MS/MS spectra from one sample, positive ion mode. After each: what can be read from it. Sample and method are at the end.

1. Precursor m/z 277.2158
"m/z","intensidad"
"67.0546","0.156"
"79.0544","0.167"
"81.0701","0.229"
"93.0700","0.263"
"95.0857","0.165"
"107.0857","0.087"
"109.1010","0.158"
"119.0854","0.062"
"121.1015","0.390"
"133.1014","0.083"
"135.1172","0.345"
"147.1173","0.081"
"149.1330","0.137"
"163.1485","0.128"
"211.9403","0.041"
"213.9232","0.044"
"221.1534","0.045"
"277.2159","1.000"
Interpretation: Ion formula C18H29O2+; adduct and structure open. Class: Fatty Acyls. Retention 423 s.

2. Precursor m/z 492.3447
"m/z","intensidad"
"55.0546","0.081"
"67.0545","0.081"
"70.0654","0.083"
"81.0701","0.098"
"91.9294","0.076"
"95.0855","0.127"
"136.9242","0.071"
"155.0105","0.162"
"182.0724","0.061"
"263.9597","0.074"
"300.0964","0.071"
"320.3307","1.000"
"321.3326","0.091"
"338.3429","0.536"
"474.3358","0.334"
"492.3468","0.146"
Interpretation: Lipid LPE O-20:2 (C25H50NO6P, [M+H]+); chains and positions are not fixed. Retention 425 s.

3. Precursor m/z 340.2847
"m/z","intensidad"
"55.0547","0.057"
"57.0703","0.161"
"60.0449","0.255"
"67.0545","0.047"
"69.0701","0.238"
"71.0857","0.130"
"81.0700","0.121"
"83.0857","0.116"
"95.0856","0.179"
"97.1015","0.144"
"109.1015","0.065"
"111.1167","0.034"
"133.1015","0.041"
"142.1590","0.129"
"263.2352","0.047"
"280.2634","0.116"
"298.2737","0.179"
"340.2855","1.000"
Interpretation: Ion formula C20H38NO3+; adduct and structure open. Retention 429 s.

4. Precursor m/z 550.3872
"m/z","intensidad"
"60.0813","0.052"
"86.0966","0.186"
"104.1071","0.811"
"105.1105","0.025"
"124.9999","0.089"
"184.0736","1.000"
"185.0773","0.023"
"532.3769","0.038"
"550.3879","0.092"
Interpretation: lysophosphatidylcholine; LPC 20:1; C28H56NO7P; [M+H]+. Retention 416 s.

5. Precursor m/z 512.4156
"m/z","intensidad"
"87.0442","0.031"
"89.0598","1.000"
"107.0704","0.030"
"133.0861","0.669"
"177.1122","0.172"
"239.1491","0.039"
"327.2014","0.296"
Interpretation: C26H58NO8+; most likely C26H54O8 as [M+NH4]+. No structure assigned. Retention 417 s.
Ranked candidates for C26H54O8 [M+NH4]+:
- Dodecylheptaglycol, CCCCCCCCCCCCOCCOCCOCCOCCOCCOCCOCCO: 0.30
- CCCCCCCCCCC(C)OCCOCCOCCOCCOCCOCCOCCO (in silico): 0.05
- something else: 0.65

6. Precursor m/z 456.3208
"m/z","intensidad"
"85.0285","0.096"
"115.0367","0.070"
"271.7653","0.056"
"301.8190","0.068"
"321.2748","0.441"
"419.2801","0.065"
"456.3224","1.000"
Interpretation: Unknown. Retention 431 s.

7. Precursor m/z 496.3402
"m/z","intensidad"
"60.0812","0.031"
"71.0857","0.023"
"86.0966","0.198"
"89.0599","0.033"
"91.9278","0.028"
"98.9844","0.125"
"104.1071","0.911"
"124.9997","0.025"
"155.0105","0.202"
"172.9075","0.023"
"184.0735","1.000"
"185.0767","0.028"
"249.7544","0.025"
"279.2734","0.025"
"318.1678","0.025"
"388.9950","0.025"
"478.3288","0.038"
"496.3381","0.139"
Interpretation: Lipid: LPC 16:0 (C24H50NO7P, [M+H]+). Retention 423 s.

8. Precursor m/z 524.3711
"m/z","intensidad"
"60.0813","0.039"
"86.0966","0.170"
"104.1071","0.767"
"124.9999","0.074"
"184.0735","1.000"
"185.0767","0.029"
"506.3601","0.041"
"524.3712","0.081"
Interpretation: LPC 18:0, C26H54NO7P, [M+H]+; lysophosphatidylcholine by its class-specific fragments. Retention 437 s.

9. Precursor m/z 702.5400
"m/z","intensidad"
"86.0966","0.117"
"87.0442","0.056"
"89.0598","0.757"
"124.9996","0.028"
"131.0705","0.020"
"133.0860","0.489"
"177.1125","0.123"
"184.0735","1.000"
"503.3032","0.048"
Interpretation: The ion is best explained as C39H77NO7P+. Retention 435 s.

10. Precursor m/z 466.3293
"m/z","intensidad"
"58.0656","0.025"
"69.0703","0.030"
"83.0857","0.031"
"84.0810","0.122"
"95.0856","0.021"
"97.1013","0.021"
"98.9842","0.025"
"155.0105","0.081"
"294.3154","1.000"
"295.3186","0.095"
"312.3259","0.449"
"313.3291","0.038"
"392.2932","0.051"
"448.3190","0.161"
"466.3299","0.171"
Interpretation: C23H49NO6P+; most likely C23H48NO6P as [M+H]+. No structure assigned. Retention 417 s.

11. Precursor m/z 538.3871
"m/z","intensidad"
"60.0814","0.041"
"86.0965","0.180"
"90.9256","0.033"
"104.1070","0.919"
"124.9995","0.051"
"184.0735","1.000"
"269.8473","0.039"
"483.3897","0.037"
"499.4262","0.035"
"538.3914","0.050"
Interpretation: [M+H]+ of LPC 19:0, C27H56NO7P (rule-based lipid annotation). Retention 429 s.

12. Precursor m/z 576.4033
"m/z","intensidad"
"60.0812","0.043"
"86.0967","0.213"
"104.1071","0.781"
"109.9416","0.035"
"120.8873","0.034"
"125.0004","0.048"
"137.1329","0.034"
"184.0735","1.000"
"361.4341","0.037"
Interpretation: Lipid: LPC 22:2 (C30H58NO7P, [M+H]+). Retention 429 s.

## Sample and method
Organism or sample type: Mus musculus
Acquired on: Q Exactive
Sample: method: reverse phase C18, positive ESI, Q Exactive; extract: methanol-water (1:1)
Dataset: ABX 3D Mouse Plates 1-16
Repository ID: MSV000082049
